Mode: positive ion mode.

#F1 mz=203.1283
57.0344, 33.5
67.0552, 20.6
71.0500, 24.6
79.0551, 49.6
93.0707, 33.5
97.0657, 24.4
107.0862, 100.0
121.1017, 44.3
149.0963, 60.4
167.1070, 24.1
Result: C10H19O4+; most likely C10H18O4 as [M+H]+. No structure assigned. Retention time: 5.1 min.
Peak assignments: 57.0344 C3H5O+ loss of C7H14O3; 67.0552 C5H7+ loss of C5H12O4; 71.0500 C4H7O+ loss of C6H12O3; 79.0551 C6H7+ loss of C4H12O4; 93.0707 C7H9+ loss of C3H10O4; 97.0657 C6H9O+ loss of C4H10O3; 107.0862 C8H11+ loss of C2H8O4; 121.1017 C9H13+ loss of CH6O4; 149.0963 C10H13O+ loss of 3 H2O; 167.1070 C10H15O2+ loss of 2 H2O

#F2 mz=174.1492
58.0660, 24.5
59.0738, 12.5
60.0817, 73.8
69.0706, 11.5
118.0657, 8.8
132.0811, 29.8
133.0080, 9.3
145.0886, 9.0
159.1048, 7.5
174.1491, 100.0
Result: Composition C9H20NO2+; not identified further. Retention time: 2.7 min.
Structure candidates for C9H19NO2 [M+H]+, most likely first: 3-methyl-2-(trimethylammonio)pentanoate, CCC(C)C(C(=O)[O-])[N+](C)(C)C, p=0.10; [(1S)-1-carboxy-3-methylbutyl]-trimethylazanium, CC(C)CC(C(=O)[O-])[N+](C)(C)C, p=0.03; other, p=0.87
Peak assignments: 58.0660 C3H8N+ loss of C6H12O2; 60.0817 C3H10N+ loss of C6H10O2; 69.0706 C5H9+ loss of C4H11NO2; 174.1491 precursor

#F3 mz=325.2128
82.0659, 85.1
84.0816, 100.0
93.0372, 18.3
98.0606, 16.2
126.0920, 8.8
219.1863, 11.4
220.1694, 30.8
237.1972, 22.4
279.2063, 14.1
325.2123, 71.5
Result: Composition C17H29N2O4+; not identified further. Retention time: 5.6 min.
Peak assignments: 82.0659 C5H8N+; 84.0816 C5H10N+; 98.0606 C5H8NO+; 126.0920 C7H12NO+ loss of C10H17NO3; 219.1863 C14H23N2+ loss of C3H6O4; 237.1972 C14H25N2O+ loss of C3H4O3; 325.2123 precursor

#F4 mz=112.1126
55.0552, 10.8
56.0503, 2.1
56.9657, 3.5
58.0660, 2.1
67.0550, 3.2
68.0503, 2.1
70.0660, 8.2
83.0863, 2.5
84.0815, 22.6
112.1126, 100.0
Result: Composition C7H14N+; not identified further. May be an in-source fragment. Retention time: 0.7 min.
Peak assignments: 55.0552 C4H7+ loss of C3H7N; 56.0503 C3H6N+ loss of C4H8; 58.0660 C3H8N+ loss of C4H6; 67.0550 C5H7+ loss of C2H7N; 68.0503 C4H6N+ loss of C3H8; 70.0660 C4H8N+ loss of C3H6; 83.0863 C6H11+ loss of CH3N; 84.0815 C5H10N+ loss of C2H4; 112.1126 precursor

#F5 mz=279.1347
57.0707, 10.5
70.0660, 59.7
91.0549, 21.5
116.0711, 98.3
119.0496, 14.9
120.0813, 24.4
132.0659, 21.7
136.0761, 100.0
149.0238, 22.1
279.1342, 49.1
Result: Level 2: tyrosyl-proline | C14H18N2O4 | [M+H]+ | NC(Cc1ccc(O)cc1)C(=O)N1CCCC1C(=O)O. Retention time: 4.4 min.
Peak assignments: 70.0660 C4H8N+ pyrrolinium (proline/pyrrolidine immonium); 91.0549 C7H7+ benzyl/tropylium; 116.0711 C5H10NO2+ loss of C9H9NO2; 119.0496 C8H7O+ loss of C6H12N2O3; 120.0813 C8H10N+ phenylalanine immonium; 136.0761 C8H10NO+ tyrosine immonium; 149.0238 C8H5O3+ loss of C6H14N2O; 279.1342 precursor

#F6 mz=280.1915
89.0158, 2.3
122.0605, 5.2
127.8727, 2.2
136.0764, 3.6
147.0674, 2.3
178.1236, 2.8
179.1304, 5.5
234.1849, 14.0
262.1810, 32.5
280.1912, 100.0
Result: C16H26NO3+; most likely C16H25NO3 as [M+H]+. No structure assigned. Retention time: 5.3 min.
Peak assignments: 122.0605 C7H8NO+ loss of C9H18O2; 136.0764 C8H10NO+ loss of C8H16O2; 178.1236 C11H16NO+ loss of C5H10O2; 262.1810 C16H24NO2+ loss of H2O; 280.1912 precursor

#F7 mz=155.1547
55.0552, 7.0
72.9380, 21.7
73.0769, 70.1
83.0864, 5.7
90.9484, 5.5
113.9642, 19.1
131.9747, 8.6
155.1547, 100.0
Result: Composition C9H19N2+; not identified further. Retention time: 4.7 min.
Peak assignments: 55.0552 C4H7+ loss of C5H12N2; 73.0769 C3H9N2+ loss of C6H10; 83.0864 C6H11+ loss of C3H8N2; 155.1547 precursor

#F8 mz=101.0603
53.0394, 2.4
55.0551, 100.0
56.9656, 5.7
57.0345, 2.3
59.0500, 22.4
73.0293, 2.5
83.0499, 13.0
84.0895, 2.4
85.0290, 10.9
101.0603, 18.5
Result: C5H9O2+; most likely C5H8O2 as [M+H]+. No structure assigned. Retention time: 3.0 min.
Structure candidates for C5H8O2 [M+H]+, most likely first: 5-valerolactone, O=C1CCCCO1, p=0.23; pent-2-enoic acid, CCC=CC(=O)O, p=0.09; 4-ethyloxetan-2-one, CCC1CC(=O)O1, p=0.05; other, p=0.63
Peak assignments: 55.0551 C4H7+ loss of CH2O2; 59.0500 C3H7O+ loss of C2H2O; 83.0499 C5H7O+ loss of H2O; 85.0290 C4H5O2+ loss of CH4; 101.0603 precursor

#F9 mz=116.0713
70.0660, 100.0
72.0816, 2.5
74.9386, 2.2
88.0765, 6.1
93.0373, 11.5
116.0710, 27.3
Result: Composition C5H10NO2+; not identified further. May be an in-source fragment. Retention time: 4.4 min.
Peak assignments: 70.0660 C4H8N+ loss of CH2O2; 88.0765 C4H10NO+ loss of CO; 116.0710 precursor

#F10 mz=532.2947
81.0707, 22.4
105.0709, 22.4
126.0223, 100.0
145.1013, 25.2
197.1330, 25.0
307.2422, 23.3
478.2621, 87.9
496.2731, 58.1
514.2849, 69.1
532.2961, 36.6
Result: C26H46NO8S+; most likely C26H45NO8S as [M+H]+. No structure assigned. Likely class: Steroids and steroid derivatives. Retention time: 5.8 min.
Structure candidates for C26H45NO8S [M+H]+, most likely first: CC(CC(O)C(=O)NCCS(=O)(=O)O)C1CCC2C3C(O)CC4CC(O)CCC4(C)C3CC(O)C12C, p=0.23; CC(CC(O)C(=O)NCCS(=O)(=O)O)C1CC(O)C2C3C(O)CC4CC(O)CCC4(C)C3CCC12C, p=0.07; other, p=0.70
Peak assignments: 81.0707 C6H9+; 105.0709 C8H9+; 126.0223 C2H8NO3S+; 145.1013 C11H13+; 197.1330 C15H17+; 514.2849 C26H44NO7S+ loss of H2O; 532.2961 precursor

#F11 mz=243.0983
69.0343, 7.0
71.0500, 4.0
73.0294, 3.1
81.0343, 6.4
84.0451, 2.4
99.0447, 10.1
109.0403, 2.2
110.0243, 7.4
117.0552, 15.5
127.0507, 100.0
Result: C10H14N2O5, seen as [M+H]+. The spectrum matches Thymidine, Cc1cn(C2CC(O)C(CO)O2)c(=O)nc1O (MSI level 2). Retention time: 4.3 min.
Peak assignments: 69.0343 C4H5O+ loss of C6H10N2O4; 71.0500 C4H7O+ loss of C6H8N2O4; 73.0294 C3H5O2+ loss of C7H10N2O3; 81.0343 C5H5O+ loss of C5H10N2O4; 84.0451 C4H6NO+ loss of C6H9NO4; 99.0447 C5H7O2+ loss of C5H8N2O3; 109.0403 C5H5N2O+ loss of C5H10O4; 110.0243 C5H4NO2+ loss of C5H11NO3; 117.0552 C5H9O3+ loss of C5H6N2O2; 127.0507 C5H7N2O2+ loss of C5H8O3

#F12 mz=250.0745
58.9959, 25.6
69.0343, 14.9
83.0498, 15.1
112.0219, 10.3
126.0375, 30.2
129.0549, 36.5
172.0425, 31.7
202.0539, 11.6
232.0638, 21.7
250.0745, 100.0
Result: Composition C9H16NO5S+; not identified further. Retention time: 1.7 min.
Peak assignments: 58.9959 C2H3S+ loss of C7H13NO5; 69.0343 C4H5O+ loss of C5H11NO4S; 83.0498 C5H7O+ loss of C4H9NO4S; 112.0219 C5H6NS+ loss of C4H10O5; 126.0375 C6H8NS+ loss of C3H8O5; 129.0549 C6H9O3+ loss of C3H7NO2S; 202.0539 C8H12NO3S+ loss of CH4O2; 250.0745 precursor

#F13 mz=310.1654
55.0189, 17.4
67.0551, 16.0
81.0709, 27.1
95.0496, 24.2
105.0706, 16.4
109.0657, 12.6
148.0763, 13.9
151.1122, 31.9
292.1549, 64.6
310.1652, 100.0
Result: Composition C16H24NO5+; not identified further. Retention time: 7.4 min.
Peak assignments: 55.0189 C3H3O+; 67.0551 C5H7+; 81.0709 C6H9+; 95.0496 C6H7O+; 105.0706 C8H9+; 109.0657 C7H9O+; 148.0763 C9H10NO+ loss of C7H14O4; 151.1122 C10H15O+ loss of C6H9NO4; 292.1549 C16H22NO4+ loss of H2O; 310.1652 precursor

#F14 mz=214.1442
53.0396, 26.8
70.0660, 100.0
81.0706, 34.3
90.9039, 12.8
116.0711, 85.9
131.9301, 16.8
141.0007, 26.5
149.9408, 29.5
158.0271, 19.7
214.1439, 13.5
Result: C11H20NO3+; most likely C11H19NO3 as [M+H]+. No structure assigned. Retention time: 5.9 min.
Peak assignments: 53.0396 C4H5+ loss of C7H15NO3; 70.0660 C4H8N+ loss of C7H12O3; 81.0706 C6H9+ loss of C5H11NO3; 116.0711 C5H10NO2+ loss of C6H10O; 214.1439 precursor

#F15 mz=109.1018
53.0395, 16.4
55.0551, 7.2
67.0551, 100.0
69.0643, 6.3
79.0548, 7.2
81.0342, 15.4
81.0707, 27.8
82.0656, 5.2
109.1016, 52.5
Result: Composition C8H13+; not identified further. Retention time: 0.0 min.
Peak assignments: 53.0395 C4H5+ loss of C4H8; 55.0551 C4H7+ loss of C4H6; 67.0551 C5H7+ loss of C3H6; 79.0548 C6H7+ loss of C2H6; 81.0707 C6H9+ loss of C2H4; 109.1016 precursor

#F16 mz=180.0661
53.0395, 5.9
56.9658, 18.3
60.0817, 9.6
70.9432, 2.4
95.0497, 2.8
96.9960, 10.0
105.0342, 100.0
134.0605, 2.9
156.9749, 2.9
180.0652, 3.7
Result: Composition C9H10NO3+; not identified further. Likely class: Benzene and substituted derivatives. Retention time: 5.0 min.
Peak assignments: 53.0395 C4H5+ loss of C5H5NO3; 105.0342 C7H5O+ loss of C2H5NO2; 180.0652 precursor

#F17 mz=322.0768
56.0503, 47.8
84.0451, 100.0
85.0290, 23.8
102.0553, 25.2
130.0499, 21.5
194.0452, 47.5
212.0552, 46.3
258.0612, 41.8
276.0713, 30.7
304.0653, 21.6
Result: C11H16NO10+; most likely C11H15NO10 as [M+H]+. No structure assigned. Retention time: 1.5 min.
Structure candidates for C11H15NO10 [M+H]+, most likely first: O=C(O)CCC(NC(=O)CC(O)(CC(=O)O)C(=O)O)C(=O)O, p=0.37; O=C(O)CCC(NC(=O)C(O)(CC(=O)O)CC(=O)O)C(=O)O, p=0.11; NC(CCC(=O)O)C(=O)OC(CC(=O)O)(CC(=O)O)C(=O)O, p=0.06; other, p=0.46
Peak assignments: 56.0503 C3H6N+; 84.0451 C4H6NO+; 85.0290 C4H5O2+; 102.0553 C4H8NO2+; 130.0499 C5H8NO3+ loss of C6H8O7; 194.0452 C9H8NO4+ loss of C2H8O6; 258.0612 C10H12NO7+ loss of CH2O2 + H2O

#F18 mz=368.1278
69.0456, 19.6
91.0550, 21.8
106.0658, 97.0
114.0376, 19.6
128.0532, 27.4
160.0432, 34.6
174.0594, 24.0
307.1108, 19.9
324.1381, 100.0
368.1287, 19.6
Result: C16H22N3O5S+; most likely C16H21N3O5S as [M+H]+. No structure assigned. Retention time: 4.6 min.
Structure candidates for C16H21N3O5S [M+H]+, most likely first: CC1(C)SC(C(NC(=O)C(N)c2ccccc2)C(=O)O)NC1C(=O)O, p=0.45; CC(C)(S)C(N=CC(NC(=O)C(N)c1ccccc1)C(=O)O)C(=O)O (in silico), p=0.04; other, p=0.51
Peak assignments: 69.0456 C3H5N2+; 91.0550 C7H7+; 106.0658 C7H8N+; 114.0376 C5H8NS+; 128.0532 C6H10NS+; 160.0432 C6H10NO2S+; 174.0594 C7H12NO2S+ loss of C9H10N2O3; 324.1381 C15H22N3O3S+ loss of CO2; 368.1287 precursor

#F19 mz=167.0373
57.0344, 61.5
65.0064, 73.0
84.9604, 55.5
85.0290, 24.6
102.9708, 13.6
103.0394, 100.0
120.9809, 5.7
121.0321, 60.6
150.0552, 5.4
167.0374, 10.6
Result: C5H11O4S+; most likely C5H10O4S as [M+H]+. No structure assigned. Retention time: 1.2 min.
Structure candidates for C5H10O4S [M+H]+, most likely first: 2-hydroxy-4-methylsulfinylbutanoic acid, CS(=O)CCC(O)C(=O)O, p=0.26; other, p=0.74
Peak assignments: 57.0344 C3H5O+ loss of C2H6O3S; 65.0064 CH5OS+ loss of C4H6O3; 85.0290 C4H5O2+ loss of CH6O2S; 103.0394 C4H7O3+ loss of CH4OS; 121.0321 C4H9O2S+ loss of CH2O2; 167.0374 precursor

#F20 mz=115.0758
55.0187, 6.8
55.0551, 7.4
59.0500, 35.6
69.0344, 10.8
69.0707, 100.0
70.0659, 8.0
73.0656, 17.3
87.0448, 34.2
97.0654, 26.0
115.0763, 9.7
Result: C6H11O2+; most likely C6H10O2 as [M+H]+. No structure assigned. Retention time: 0.1 min.
Structure candidates for C6H10O2 [M+H]+, most likely first: 5-Hexanolide, CC1CCCC(=O)O1, p=0.26; 3-hexenoic acid, CCC=CCC(=O)O, p=0.09; 2,2-dimethyl-3-butenoic acid, C=CC(C)(C)C(=O)O, p=0.05; 4-Methyl-3-pentenoic acid, CC(C)=CCC(=O)O, p=0.04; other, p=0.56
Peak assignments: 55.0187 C3H3O+ loss of C3H8O; 55.0551 C4H7+ loss of C2H4O2; 59.0500 C3H7O+ loss of C3H4O; 69.0344 C4H5O+ loss of C2H6O; 69.0707 C5H9+ loss of CH2O2; 73.0656 C4H9O+ loss of C2H2O; 87.0448 C4H7O2+ loss of C2H4; 97.0654 C6H9O+ loss of H2O; 115.0763 precursor

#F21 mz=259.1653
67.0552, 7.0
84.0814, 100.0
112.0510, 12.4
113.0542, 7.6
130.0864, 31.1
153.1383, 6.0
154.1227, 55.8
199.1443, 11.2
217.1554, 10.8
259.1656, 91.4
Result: C12H23N2O4+; most likely C12H22N2O4 as [M+H]+. No structure assigned. Retention time: 1.5 min.
Structure candidates for C12H22N2O4 [M+H]+, most likely first: CCCC(=O)NCCCCC(NC(C)=O)C(=O)O (in silico), p=0.20; CCCC(=O)NC(CCCCNC(C)=O)C(=O)O (in silico), p=0.04; other, p=0.76
Peak assignments: 67.0552 C5H7+ loss of C7H16N2O4; 84.0814 C5H10N+ loss of C7H13NO4; 130.0864 C6H12NO2+ loss of C6H11NO2; 154.1227 C9H16NO+ loss of C3H7NO3; 199.1443 C10H19N2O2+ loss of C2H4O2; 217.1554 C10H21N2O3+ loss of C2H2O; 259.1656 precursor

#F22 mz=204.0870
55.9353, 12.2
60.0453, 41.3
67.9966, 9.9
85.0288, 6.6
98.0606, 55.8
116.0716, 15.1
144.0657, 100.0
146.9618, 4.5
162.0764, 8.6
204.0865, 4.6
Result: C8H14NO5+; most likely C8H13NO5 as [M+H]+. No structure assigned. Retention time: 3.2 min.
Structure candidates for C8H13NO5 [M+H]+, most likely first: 2-[acetyl(methyl)amino]pentanedioic acid, CC(=O)N(C)C(CCC(=O)O)C(=O)O, p=0.09; N2-Acetyl-aminoadipate, CC(=O)NC(CCCC(=O)O)C(=O)O, p=0.08; other, p=0.83
Peak assignments: 60.0453 C2H6NO+ loss of C6H8O4; 85.0288 C4H5O2+ loss of C4H9NO3; 98.0606 C5H8NO+ loss of C3H6O4; 116.0716 C5H10NO2+ loss of C3H4O3; 144.0657 C6H10NO3+ loss of C2H4O2; 162.0764 C6H12NO4+ loss of C2H2O; 204.0865 precursor

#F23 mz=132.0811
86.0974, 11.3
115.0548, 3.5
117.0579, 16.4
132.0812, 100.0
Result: Composition C9H10N+; not identified further. Retention time: 4.6 min.
Peak assignments: 115.0548 C9H7+ loss of NH3; 117.0579 C8H7N+•; 132.0812 precursor

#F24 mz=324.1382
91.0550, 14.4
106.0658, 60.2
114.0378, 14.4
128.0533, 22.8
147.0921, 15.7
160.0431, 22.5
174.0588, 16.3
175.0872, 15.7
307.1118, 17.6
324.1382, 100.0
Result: Composition C15H22N3O3S+; not identified further. Likely class: Carboxylic acids and derivatives. Possibly an in-source product of F18. Retention time: 4.6 min.
Peak assignments: 91.0550 C7H7+; 106.0658 C7H8N+; 114.0378 C5H8NS+; 128.0533 C6H10NS+ loss of C9H12N2O3; 147.0921 C9H11N2+ loss of C6H11NO3S; 160.0431 C6H10NO2S+ loss of C9H12N2O; 174.0588 C7H12NO2S+ loss of C8H10N2O; 175.0872 C10H11N2O+ loss of C5H11NO2S; 307.1118 C15H19N2O3S+ loss of NH3; 324.1382 precursor

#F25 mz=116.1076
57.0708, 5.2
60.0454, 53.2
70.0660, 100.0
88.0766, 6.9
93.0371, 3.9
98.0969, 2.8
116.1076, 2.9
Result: Composition C6H14NO+; not identified further. Retention time: 5.1 min.
Peak assignments: 57.0708 C4H9+ loss of C2H5NO; 60.0454 C2H6NO+ loss of C4H8; 70.0660 C4H8N+ loss of C2H6O; 88.0766 C4H10NO+ loss of C2H4; 116.1076 precursor

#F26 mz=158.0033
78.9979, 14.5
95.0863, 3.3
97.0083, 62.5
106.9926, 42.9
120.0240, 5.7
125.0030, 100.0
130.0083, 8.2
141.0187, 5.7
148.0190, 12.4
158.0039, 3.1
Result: No annotation. Retention time: 6.1 min.

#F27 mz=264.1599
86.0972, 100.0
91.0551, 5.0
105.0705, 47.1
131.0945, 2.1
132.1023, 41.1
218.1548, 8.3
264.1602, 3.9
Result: C15H22NO3+; most likely C15H21NO3 as [M+H]+. No structure assigned. Retention time: 6.8 min.
Peak assignments: 86.0972 C5H12N+ loss of C10H10O3; 91.0551 C7H7+ loss of C8H15NO3; 105.0705 C8H9+ loss of C7H13NO3; 132.1023 C6H14NO2+ loss of C9H8O; 218.1548 C14H20NO+ loss of CH2O2; 264.1602 precursor

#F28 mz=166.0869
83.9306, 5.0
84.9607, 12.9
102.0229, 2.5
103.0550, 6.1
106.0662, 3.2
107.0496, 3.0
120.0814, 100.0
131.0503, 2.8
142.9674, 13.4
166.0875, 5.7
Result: Composition C9H12NO2+; not identified further. Retention time: 5.2 min.
Peak assignments: 103.0550 C8H7+ loss of CH5NO2; 120.0814 C8H10N+ loss of CH2O2; 166.0875 precursor

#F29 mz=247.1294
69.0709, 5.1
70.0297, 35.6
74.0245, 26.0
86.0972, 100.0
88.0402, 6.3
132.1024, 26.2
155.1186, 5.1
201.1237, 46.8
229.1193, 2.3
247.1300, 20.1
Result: C10H19N2O5+; most likely C10H18N2O5 as [M+H]+. No structure assigned. Retention time: 4.5 min.
Structure candidates for C10H18N2O5 [M+H]+, most likely first: beta-Aspartylleucine, CC(C)CC(NC(=O)CC(N)C(=O)O)C(=O)O, p=0.43; Asp-Ile, CCC(C)C(NC(=O)C(N)CC(=O)O)C(=O)O, p=0.03; other, p=0.54
Peak assignments: 69.0709 C5H9+ loss of C5H10N2O5; 70.0297 C3H4NO+ loss of C7H15NO4; 74.0245 C2H4NO2+ loss of C8H15NO3; 86.0972 C5H12N+ loss of C5H7NO5; 88.0402 C3H6NO2+ loss of C7H13NO3; 132.1024 C6H14NO2+ loss of C4H5NO3; 155.1186 C8H15N2O+ loss of C2H4O4; 201.1237 C9H17N2O3+ loss of CH2O2; 247.1300 precursor

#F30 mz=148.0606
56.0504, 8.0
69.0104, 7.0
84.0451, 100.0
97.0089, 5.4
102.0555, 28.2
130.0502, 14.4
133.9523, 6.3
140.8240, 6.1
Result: glutamic acid, C5H9NO4, [M+H]+, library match (level 2). SMILES O=C(O)C(N)CCC(=O)O. Retention time: 1.6 min.
Peak assignments: 56.0504 C3H6N+ loss of C2H4O4; 84.0451 C4H6NO+ loss of CH2O2 + H2O; 102.0555 C4H8NO2+ loss of CH2O2; 130.0502 C5H8NO3+ loss of H2O

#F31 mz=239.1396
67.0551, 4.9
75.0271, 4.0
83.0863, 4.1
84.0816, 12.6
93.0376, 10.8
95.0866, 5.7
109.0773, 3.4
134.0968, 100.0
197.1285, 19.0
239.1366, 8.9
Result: C12H19N2O3+; most likely C12H18N2O3 as [M+H]+. No structure assigned. Likely class: Carboxylic acids and derivatives. Retention time: 5.6 min.
Structure candidates for C12H18N2O3 [M+H]+, most likely first: CC(=O)NC(CCCCn1cccc1)C(=O)O (in silico), p=0.20; other, p=0.80
Peak assignments: 67.0551 C5H7+ loss of C7H12N2O3; 83.0863 C6H11+ loss of C6H8N2O3; 84.0816 C5H10N+ loss of C7H9NO3; 95.0866 C7H11+ loss of C5H8N2O3; 134.0968 C9H12N+ loss of C3H7NO3

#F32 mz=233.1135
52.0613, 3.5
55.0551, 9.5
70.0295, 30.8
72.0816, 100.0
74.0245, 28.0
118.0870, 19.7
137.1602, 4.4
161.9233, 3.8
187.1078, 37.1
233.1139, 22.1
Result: C9H17N2O5+; most likely C9H16N2O5 as [M+H]+. No structure assigned. Retention time: 2.0 min.
Structure candidates for C9H16N2O5 [M+H]+, most likely first: CC(C)C(NC(=O)CC(N)C(=O)O)C(=O)O, p=0.46; Aspartyl-Valine, CC(C)C(NC(=O)C(N)CC(=O)O)C(=O)O, p=0.17; other, p=0.37
Peak assignments: 55.0551 C4H7+ loss of C5H10N2O5; 70.0295 C3H4NO+ loss of C6H13NO4; 72.0816 C4H10N+ loss of C5H7NO5; 74.0245 C2H4NO2+ loss of C7H13NO3; 118.0870 C5H12NO2+ loss of C4H5NO3; 187.1078 C8H15N2O3+ loss of CH2O2; 233.1139 precursor

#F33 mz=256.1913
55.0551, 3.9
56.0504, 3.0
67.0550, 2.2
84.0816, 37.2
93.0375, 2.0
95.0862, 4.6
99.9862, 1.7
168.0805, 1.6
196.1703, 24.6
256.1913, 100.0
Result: C14H26NO3+; most likely C14H25NO3 as [M+H]+. No structure assigned. Retention time: 5.4 min.
Structure candidates for C14H25NO3 [M+H]+, most likely first: 2-[1-(2-hydroxycycloheptyl)piperidin-2-yl]acetic acid, O=C(O)CC1CCCCN1C1CCCCCC1O, p=0.24; other, p=0.76
Peak assignments: 55.0551 C4H7+; 56.0504 C3H6N+; 67.0550 C5H7+ loss of C9H19NO3; 84.0816 C5H10N+ loss of C9H16O3; 95.0862 C7H11+ loss of C7H15NO3; 196.1703 C12H22NO+ loss of C2H4O2; 256.1913 precursor

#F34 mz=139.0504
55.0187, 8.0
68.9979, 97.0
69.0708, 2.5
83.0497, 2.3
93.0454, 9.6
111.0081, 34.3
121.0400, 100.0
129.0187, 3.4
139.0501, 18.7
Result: C6H7N2O2+; most likely C6H6N2O2 as [M+H]+. No structure assigned. Retention time: 1.3 min.
Structure candidates for C6H6N2O2 [M+H]+, most likely first: 2-aminonicotinic acid, Nc1ncccc1C(=O)O, p=0.17; Urocanic acid, O=C(O)C=Cc1cnc[nH]1, p=0.11; 2-methanimidoyl-1H-pyrrole-3-carboxylic acid, N=Cc1[nH]ccc1C(=O)O, p=0.04; 1H-diazepine-4-carboxylic acid, O=C(O)C1=CC=CNN=C1, p=0.04; 1H-1,4-diazepine-6-carboxylic acid, O=C(O)C1=CNC=CN=C1, p=0.04; other, p=0.60
Peak assignments: 55.0187 C3H3O+ loss of C3H4N2O; 68.9979 C3HO2+ loss of C3H6N2; 93.0454 C5H5N2+ loss of CH2O2; 121.0400 C6H5N2O+ loss of H2O; 139.0501 precursor

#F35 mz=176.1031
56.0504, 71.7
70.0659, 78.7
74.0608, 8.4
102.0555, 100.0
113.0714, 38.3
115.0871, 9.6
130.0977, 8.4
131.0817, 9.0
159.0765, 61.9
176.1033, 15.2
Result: Composition C6H14N3O3+; not identified further. Retention time: 1.0 min.
Peak assignments: 56.0504 C3H6N+ loss of C3H8N2O3; 70.0659 C4H8N+ loss of C2H6N2O3; 74.0608 C3H8NO+ loss of C3H6N2O2; 102.0555 C4H8NO2+ loss of C2H6N2O; 113.0714 C5H9N2O+ loss of CH5NO2; 115.0871 C5H11N2O+ loss of CH3NO2; 130.0977 C5H12N3O+ loss of CH2O2; 131.0817 C5H11N2O2+ loss of CH3NO; 159.0765 C6H11N2O3+ loss of NH3; 176.1033 precursor

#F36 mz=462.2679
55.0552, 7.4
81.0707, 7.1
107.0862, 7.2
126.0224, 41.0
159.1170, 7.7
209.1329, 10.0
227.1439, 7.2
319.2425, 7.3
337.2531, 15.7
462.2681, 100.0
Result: Level 3: related to the [M+H-2H2O]+ ion of (((7a,12b)-7,12-dihydroxy-24-oxocholan-24-yl)amino)ethanesulfonic acid, CC(CCC(=O)NCCS(=O)(=O)O)C1CCC2C3C(O)CC4CCCCC4(C)C3CC(O)C12C, with -H2 (-2.0157 Da). Ion formula C26H40NO4S+. Retention time: 6.2 min.
Peak assignments: 55.0552 C4H7+; 81.0707 C6H9+; 107.0862 C8H11+; 126.0224 C2H8NO3S+; 159.1170 C12H15+; 209.1329 C16H17+; 227.1439 C16H19O+; 319.2425 C24H31+ loss of C2H9NO4S; 337.2531 C24H33O+ loss of C2H7NO3S; 462.2681 precursor

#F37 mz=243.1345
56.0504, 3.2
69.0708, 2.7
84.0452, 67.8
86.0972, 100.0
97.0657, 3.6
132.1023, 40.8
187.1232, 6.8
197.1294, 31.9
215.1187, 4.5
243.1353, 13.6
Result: Composition C11H19N2O4+; not identified further. Retention time: 5.0 min.
Peak assignments: 84.0452 C4H6NO+ loss of C7H13NO3; 86.0972 C5H12N+ loss of C6H7NO4; 132.1023 C6H14NO2+ loss of C5H5NO2; 197.1294 C10H17N2O2+ loss of CH2O2; 243.1353 precursor

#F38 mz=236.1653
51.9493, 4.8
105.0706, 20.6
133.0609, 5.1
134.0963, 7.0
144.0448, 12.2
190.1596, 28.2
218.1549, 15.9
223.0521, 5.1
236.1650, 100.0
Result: C14H22NO2+; most likely C14H21NO2 as [M+H]+. No structure assigned. Retention time: 5.3 min.
Peak assignments: 105.0706 C8H9+ loss of C6H13NO2; 134.0963 C9H12N+ loss of C5H10O2; 190.1596 C13H20N+ loss of CH2O2; 218.1549 C14H20NO+ loss of H2O; 236.1650 precursor

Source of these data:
Source: Mus musculus
Acquired on: Q Exactive
Preparation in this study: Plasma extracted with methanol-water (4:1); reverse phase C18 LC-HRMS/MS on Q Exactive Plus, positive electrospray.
Sample: method: C18 positive, Q Exactive Plus; extract: methanol-water (4:1); health: healthy; strain: C57Bl/6j; material: blood plasma; treatment: antibiotics
Study: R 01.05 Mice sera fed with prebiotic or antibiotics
